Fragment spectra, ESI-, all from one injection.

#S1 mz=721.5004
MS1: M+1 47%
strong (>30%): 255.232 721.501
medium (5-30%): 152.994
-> Peaks explained: 255.232 C16H31O2-, 152.994 C3H6O5P-. Fragments are those of a phosphatidylglycerol (or its isomer BMP). Mass fits PG 16:0_16:0, C38H75O10P, as [M-H]-. Eluted at 258 s. Collision energy 30.

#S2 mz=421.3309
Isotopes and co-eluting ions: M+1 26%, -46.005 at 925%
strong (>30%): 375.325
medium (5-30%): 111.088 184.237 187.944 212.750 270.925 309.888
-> Ion formula C26H45O4-; adduct and structure open. Estimated probability 0.98. Eluted at 255 s. Collision energy 30.

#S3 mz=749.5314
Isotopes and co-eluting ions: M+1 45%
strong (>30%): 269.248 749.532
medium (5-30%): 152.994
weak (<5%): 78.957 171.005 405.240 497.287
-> Fragment formulas: 269.248 C17H33O2-, 152.994 C3H6O5P-. [M-H]- of PG 17:0_17:0, C40H79O10P (rule-based lipid annotation). The spectrum gives chain length, not branching or attachment site. Eluted at 306 s. Collision energy 30.

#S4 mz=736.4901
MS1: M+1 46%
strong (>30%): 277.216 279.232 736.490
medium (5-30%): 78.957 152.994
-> Fragments: 279.232 C18H31O2-, 277.216 C18H29O2-, 152.994 C3H6O5P-. Likely formula C41H72NO8P ([M-H]-, ion C41H71NO8P-). Estimated probability 0.99. Eluted at 201 s. Collision energy 30.
Ranked candidates for C41H72NO8P [M-H]-: 0.29 CCC=CCC=CCC=CCCCCCCCC(=O)OCC(O)COP(=O)(O)OCCNC(=O)CCCCCCCC=CCC=CCCCCC; 0.71 not listed

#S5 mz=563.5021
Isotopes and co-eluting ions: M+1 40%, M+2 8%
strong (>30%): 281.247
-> Ion formula C36H67O4-; adduct and structure open. Another ion of the same compound would help confirm this. Estimated probability 0.98. Eluted at 154 s. Collision energy 30.

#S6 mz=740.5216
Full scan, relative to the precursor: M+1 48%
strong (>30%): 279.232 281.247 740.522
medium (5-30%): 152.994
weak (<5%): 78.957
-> Likely formula C41H76NO8P ([M-H]-, ion C41H75NO8P-). Likely class: Glycerophospholipids. Estimated probability 0.99. Eluted at 232 s. Collision energy 30.

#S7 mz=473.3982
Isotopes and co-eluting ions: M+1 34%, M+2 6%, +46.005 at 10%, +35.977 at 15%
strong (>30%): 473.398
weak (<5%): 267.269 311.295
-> Likely formula C31H54O3 ([M-H]-, ion C31H53O3-). Estimated probability 0.94. Eluted at 331 s. Collision energy 30.
Ranked candidates for C31H54O3 [M-H]-: 0.24 octadecyl 3-(3-tert-butyl-4-hydroxyphenyl)propanoate, CCCCCCCCCCCCCCCCCCOC(=O)CCc1ccc(O)c(C(C)(C)C)c1; 0.03 CCCCCCCCCCCCCCCCCOC(=O)CCc1cc(C)c(O)c(C(C)(C)C)c1; 0.03 octadecyl 3-(2-tert-butyl-4-hydroxyphenyl)propanoate, CCCCCCCCCCCCCCCCCCOC(=O)CCc1ccc(O)cc1C(C)(C)C; 0.70 not listed

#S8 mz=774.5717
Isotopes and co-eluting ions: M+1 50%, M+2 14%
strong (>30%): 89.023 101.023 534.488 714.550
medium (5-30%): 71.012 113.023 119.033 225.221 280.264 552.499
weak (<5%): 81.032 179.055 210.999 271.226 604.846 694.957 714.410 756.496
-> Lipid HexCer 34:1;O3 (C40H77NO9, [M+CH3COO]-), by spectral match. Only the total of carbons and double bonds is known. Eluted at 284 s. Collision energy 30.

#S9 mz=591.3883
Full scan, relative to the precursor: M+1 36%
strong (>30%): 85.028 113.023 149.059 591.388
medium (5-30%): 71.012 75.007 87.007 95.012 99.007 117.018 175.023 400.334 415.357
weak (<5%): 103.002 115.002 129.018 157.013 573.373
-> Ion formula C34H55O8-; adduct and structure open. Estimated probability 0.97. Eluted at 170 s. Collision energy 30.

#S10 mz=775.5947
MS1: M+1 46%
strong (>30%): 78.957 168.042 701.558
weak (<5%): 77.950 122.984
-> Likely formula C40H81N2O6P ([M+CH3COO]-, ion C42H84N2O8P-). Likely class: Sphingolipids. Estimated probability 1.00. Eluted at 307 s. Collision energy 30.

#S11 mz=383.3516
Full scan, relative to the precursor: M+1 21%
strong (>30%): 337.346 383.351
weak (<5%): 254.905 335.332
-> Ion formula C24H47O3-; adduct and structure open. Likely class: Fatty Acyls. Estimated probability 1.00. Eluted at 206 s. Collision energy 30.

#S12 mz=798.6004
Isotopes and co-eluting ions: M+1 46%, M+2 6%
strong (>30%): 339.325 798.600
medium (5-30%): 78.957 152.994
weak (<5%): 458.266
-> Likely formula C45H86NO8P ([M-H]-, ion C45H85NO8P-). Likely class: Glycerophospholipids. Estimated probability 1.00. Eluted at 323 s. Collision energy 30.
Ranked candidates for C45H86NO8P [M-H]-: 0.44 CCCCCC=CCC=CCCCCCCCC(=O)NCCOP(=O)(O)OCC(O)COC(=O)CCCCCCCCCCCCCCCCCCCCC; 0.06 CCCC=CCC=CCCCCCCCC(=O)NCCOP(=O)(O)OCC(O)COC(=O)CCCCCCCCCCCCCCCCCCCCCCC; 0.04 CCCCCC=CCC=CCCCCCCCCCCCC(=O)NCCOP(=O)(O)OCC(O)COC(=O)CCCCCCCCCCCCCCCCC; 0.03 CCCCC=CCC=CCCCCCCCC(=O)NCCOP(=O)(O)OCC(O)COC(=O)CCCCCCCCCCCCCCCCCCCCCC; 0.43 not listed

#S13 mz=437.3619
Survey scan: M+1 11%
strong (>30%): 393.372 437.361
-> Ion formula C27H49O4-; adduct and structure open. Estimated probability 0.98. Eluted at 215 s. Collision energy 30.

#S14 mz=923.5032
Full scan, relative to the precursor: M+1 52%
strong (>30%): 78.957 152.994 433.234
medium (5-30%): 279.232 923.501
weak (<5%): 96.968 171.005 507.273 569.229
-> [M-H]- of *OCC(O)COP(=O)(O)OCC(O)COP(=O)(O)OCC(O)CO* with * = 2 chains, 36:4 in total, C45H82O15P2; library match, given at the level the spectrum supports. Only the total of carbons and double bonds is known. Eluted at 186 s. Collision energy 30.

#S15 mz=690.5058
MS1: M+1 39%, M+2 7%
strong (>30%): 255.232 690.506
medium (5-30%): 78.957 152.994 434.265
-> Ion formula C37H73NO8P-; adduct and structure open. Likely class: Glycerophospholipids. Estimated probability 1.00. Eluted at 245 s. Collision energy 30.

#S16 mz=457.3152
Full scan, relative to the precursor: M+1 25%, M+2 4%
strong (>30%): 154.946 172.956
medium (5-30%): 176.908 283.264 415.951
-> No annotation. Eluted at 192 s. Collision energy 30.

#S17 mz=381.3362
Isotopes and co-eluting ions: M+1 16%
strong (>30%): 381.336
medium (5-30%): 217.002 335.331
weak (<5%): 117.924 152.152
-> Ion formula C24H45O3-; adduct and structure open. Estimated probability 0.97. Eluted at 178 s. Collision energy 30.

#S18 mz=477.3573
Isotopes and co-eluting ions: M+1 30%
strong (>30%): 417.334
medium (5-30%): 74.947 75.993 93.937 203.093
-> Ion formula C29H49O5-; adduct and structure open. Estimated probability 0.95. Eluted at 266 s. Collision energy 30.

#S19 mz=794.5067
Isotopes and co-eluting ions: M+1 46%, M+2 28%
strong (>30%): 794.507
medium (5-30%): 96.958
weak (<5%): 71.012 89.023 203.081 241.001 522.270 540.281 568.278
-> Fragment formulas: 568.278 C25H46NO11S-, 540.281 C24H46NO10S-, 96.958 HO4S-. Likely formula C40H77NO12S ([M-H]-, ion C40H76NO12S-). Likely class: Sphingolipids. Estimated probability 0.98. Eluted at 228 s. Collision energy 30.

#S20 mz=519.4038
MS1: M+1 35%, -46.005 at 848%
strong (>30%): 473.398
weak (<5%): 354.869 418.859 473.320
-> Ion formula C32H55O5-; adduct and structure open. Estimated probability 0.95. Eluted at 329 s. Collision energy 30.

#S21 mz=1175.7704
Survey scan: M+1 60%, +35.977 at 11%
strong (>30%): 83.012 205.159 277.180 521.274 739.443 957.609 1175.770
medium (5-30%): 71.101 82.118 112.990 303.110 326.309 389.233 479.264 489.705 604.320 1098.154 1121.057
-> Assigned ions: 205.159 C14H21O-, 83.012 C4H3O2-. Formula C73H108O12, ion [M-H]-. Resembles Antioxidant 1010 (CC(C)(C)c1cc(CCC(=O)OCC(COC(=O)CCc2cc(C(C)(C)C)c(O)c(C(C)(C)C)c2)(COC(=O)CCc2cc(C(C)(C)C)c(O)c(C(C)(C)C)c2)COC(=O)CCc2cc(C(C)(C)C)c(O)c(C(C)(C)C)c2)cc(C(C)(C)C)c1O) but not peak for peak; possibly an isomer. (Organic acids and derivatives > Carboxylic acids and derivatives). Eluted at 331 s. Collision energy 30.

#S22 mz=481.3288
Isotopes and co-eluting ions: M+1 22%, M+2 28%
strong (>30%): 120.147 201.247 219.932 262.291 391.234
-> Not annotated. Eluted at 199 s. Collision energy 30.

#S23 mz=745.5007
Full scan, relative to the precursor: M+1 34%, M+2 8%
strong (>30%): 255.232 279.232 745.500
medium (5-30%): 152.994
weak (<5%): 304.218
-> Assigned ions: 279.232 C18H31O2-, 255.232 C16H31O2-, 152.994 C3H6O5P-. Lipid: PG 16:0_18:2 (C40H75O10P, [M-H]-). Chain lengths come from the fragments; sn-positions and double-bond positions are open. Eluted at 241 s. Collision energy 30.

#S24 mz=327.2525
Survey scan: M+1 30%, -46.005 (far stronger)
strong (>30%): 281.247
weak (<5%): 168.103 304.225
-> Ion formula C19H35O4-; adduct and structure open. Estimated probability 1.00. Eluted at 153 s. Collision energy 30.

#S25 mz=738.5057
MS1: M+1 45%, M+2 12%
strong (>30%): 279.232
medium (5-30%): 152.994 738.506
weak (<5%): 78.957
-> Fragments: 279.232 C18H31O2-, 152.994 C3H6O5P-. Ion formula C41H73NO8P-; adduct and structure open. Likely class: Glycerophospholipids. Estimated probability 1.00. Eluted at 216 s. Collision energy 30.

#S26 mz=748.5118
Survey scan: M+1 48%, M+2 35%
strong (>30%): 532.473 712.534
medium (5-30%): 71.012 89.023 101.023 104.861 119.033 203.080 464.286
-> Assigned ions: 712.534 C40H74NO9-, 101.023 C4H5O3-, 89.023 C3H5O3-. Likely formula C40H75NO9 ([M+Cl]-, ion C40H75ClNO9-). Estimated probability 0.94. Eluted at 270 s. Collision energy 30.

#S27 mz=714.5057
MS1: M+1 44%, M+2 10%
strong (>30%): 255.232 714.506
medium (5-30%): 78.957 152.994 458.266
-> Fragments: 255.232 C16H31O2-, 152.994 C3H6O5P-. Ion formula C39H73NO8P-; adduct and structure open. Likely class: Glycerophospholipids. Estimated probability 0.99. Eluted at 231 s. Collision energy 30.

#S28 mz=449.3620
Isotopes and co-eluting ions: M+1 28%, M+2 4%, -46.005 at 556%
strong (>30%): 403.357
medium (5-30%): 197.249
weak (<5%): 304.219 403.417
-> Ion formula C28H49O4-; adduct and structure open. Estimated probability 0.96. Eluted at 290 s. Collision energy 30.

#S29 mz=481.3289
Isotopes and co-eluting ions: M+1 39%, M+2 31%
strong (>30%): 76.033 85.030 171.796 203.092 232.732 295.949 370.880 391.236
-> Unknown. Eluted at 250 s. Collision energy 30.

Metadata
Organism or sample type: Homo sapiens
Instrument: Thermo Q Exactive Plus Orbitrap
Time: time point 11
Method: CSH, negative mode
Material: jejunum lumen supernatant
Run details: factor: Time point 11
Data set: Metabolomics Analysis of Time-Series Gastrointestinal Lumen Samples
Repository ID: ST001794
